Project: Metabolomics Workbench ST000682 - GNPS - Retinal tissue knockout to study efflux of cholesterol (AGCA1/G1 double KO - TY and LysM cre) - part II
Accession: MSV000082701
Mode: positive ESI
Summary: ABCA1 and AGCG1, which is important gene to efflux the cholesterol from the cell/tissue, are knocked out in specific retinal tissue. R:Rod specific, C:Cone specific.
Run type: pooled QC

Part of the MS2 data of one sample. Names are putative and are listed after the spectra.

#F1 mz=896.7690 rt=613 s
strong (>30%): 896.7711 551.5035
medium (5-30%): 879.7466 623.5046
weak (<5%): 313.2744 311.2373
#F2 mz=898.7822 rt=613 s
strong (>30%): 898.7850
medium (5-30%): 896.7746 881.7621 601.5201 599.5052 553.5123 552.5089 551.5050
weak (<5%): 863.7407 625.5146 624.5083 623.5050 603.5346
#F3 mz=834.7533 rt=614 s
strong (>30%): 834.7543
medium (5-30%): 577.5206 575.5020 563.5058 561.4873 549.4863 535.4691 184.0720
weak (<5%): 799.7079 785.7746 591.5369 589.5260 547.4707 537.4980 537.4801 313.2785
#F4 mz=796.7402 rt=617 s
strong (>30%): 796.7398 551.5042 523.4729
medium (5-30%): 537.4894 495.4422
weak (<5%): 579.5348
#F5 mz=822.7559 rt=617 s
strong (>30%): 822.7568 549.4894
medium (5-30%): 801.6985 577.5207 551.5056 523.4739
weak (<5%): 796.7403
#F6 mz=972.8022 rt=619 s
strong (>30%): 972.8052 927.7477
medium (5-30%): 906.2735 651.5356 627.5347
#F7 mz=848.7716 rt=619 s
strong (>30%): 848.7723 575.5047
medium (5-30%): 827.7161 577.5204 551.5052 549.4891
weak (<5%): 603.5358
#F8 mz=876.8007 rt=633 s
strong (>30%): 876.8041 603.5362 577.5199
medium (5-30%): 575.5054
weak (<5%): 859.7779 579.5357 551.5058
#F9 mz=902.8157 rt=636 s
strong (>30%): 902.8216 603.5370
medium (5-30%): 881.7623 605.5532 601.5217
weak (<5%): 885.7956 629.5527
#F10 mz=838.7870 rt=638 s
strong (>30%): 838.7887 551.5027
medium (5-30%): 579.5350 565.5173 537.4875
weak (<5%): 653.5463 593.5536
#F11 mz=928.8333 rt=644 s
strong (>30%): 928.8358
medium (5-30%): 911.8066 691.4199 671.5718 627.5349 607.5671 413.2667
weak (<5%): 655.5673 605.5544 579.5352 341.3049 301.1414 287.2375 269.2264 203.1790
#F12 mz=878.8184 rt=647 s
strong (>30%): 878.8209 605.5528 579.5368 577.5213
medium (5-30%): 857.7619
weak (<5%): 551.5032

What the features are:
F1 (896.7690): [M+NH4]+ of TG 54:6, C57H98O6 (rule-based lipid annotation).
Peaks:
  311.2373 = C22H31O+
  313.2744 = C19H37O3+
  551.5035 = C35H67O4+
  623.5046 = C41H67O4+
  879.7466 = C57H99O6+ (NH3 lost)
  896.7711 = C57H102NO6+ (precursor)
F2 (898.7822): The ion is C57H104NO6+.
Peaks:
  551.5050 = C35H67O4+
  599.5052 = C39H67O4+
  601.5201 = C39H69O4+
  603.5346 = C39H71O4+
  624.5083 = C41H68O4+•
  881.7621 = C57H101O6+ (NH3 lost)
  898.7850 = C57H104NO6+ (precursor)
F3 (834.7533): [M+NH4]+ of TG 49:2, C52H96O6 (rule-based lipid annotation).
Peaks:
  535.4691 = C34H63O4+
  547.4707 = C35H63O4+
  549.4863 = C35H65O4+
  561.4873 = C36H65O4+
  563.5058 = C36H67O4+
  575.5020 = C37H67O4+
  577.5206 = C37H69O4+
  591.5369 = C38H71O4+
  834.7543 = C52H100NO6+ (precursor)
F4 (796.7402): [M+NH4]+ of TG 46:0, C49H94O6 (rule-based lipid annotation).
Peaks:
  495.4422 = C31H59O4+
  523.4729 = C33H63O4+
  537.4894 = C34H65O4+
  551.5042 = C35H67O4+
  579.5348 = C37H71O4+
  796.7398 = C49H98NO6+ (precursor)
F5 (822.7559): triacylglycerol; TG 48:1; C51H96O6; [M+NH4]+.
Peaks:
  523.4739 = C33H63O4+
  549.4894 = C35H65O4+
  551.5056 = C35H67O4+
  577.5207 = C37H69O4+
  796.7403 = C49H98NO6+ (C2H2 lost)
  822.7568 = C51H100NO6+ (precursor)
F6 (972.8022): Ion C63H106NO6+, likely [M+NH4]+ of C63H102O6; structure open.
Peaks:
  627.5347 = C41H71O4+
  651.5356 = C43H71O4+
  927.7477 = C61H99O6+ (C2H7N lost)
  972.8052 = C63H106NO6+ (precursor)
F7 (848.7716): [M+NH4]+ of TG 50:2, C53H98O6 (rule-based lipid annotation).
Peaks:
  549.4891 = C35H65O4+
  551.5052 = C35H67O4+
  575.5047 = C37H67O4+
  577.5204 = C37H69O4+
  603.5358 = C39H71O4+
  848.7723 = C53H102NO6+ (precursor)
F8 (876.8007): Lipid: TG 52:2 (C55H102O6, [M+NH4]+).
Peaks:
  551.5058 = C35H67O4+
  575.5054 = C37H67O4+
  577.5199 = C37H69O4+
  579.5357 = C37H71O4+
  603.5362 = C39H71O4+
  859.7779 = C55H103O6+ (NH3 lost)
  876.8041 = C55H106NO6+ (precursor)
F9 (902.8157): Level 3: TG 54:3 | C57H104O6 | [M+NH4]+.
Peaks:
  601.5217 = C39H69O4+
  603.5370 = C39H71O4+
  605.5532 = C39H73O4+
  629.5527 = C41H73O4+
  885.7956 = C57H105O6+ (NH3 lost)
  902.8216 = C57H108NO6+ (precursor)
F10 (838.7870): triacylglycerol; TG 49:0; C52H100O6; [M+NH4]+.
Peaks:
  537.4875 = C34H65O4+
  551.5027 = C35H67O4+
  565.5173 = C36H69O4+
  579.5350 = C37H71O4+
  593.5536 = C38H73O4+
  838.7887 = C52H104NO6+ (precursor)
F11 (928.8333): Lipid: TG 56:4 (C59H106O6, [M+NH4]+).
Peaks:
  203.1790 = C15H23+
  269.2264 = C20H29+
  287.2375 = C20H31O+
  341.3049 = C21H41O3+
  413.2667 = C26H37O4+
  579.5352 = C37H71O4+
  605.5544 = C39H73O4+
  607.5671 = C39H75O4+
  627.5349 = C41H71O4+
  655.5673 = C43H75O4+
  911.8066 = C59H107O6+ (NH3 lost)
  928.8358 = C59H110NO6+ (precursor)
F12 (878.8184): triacylglycerol; TG 52:1; C55H104O6; [M+NH4]+.
Peaks:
  551.5032 = C35H67O4+
  577.5213 = C37H69O4+
  579.5368 = C37H71O4+
  605.5528 = C39H73O4+
  878.8209 = C55H108NO6+ (precursor)
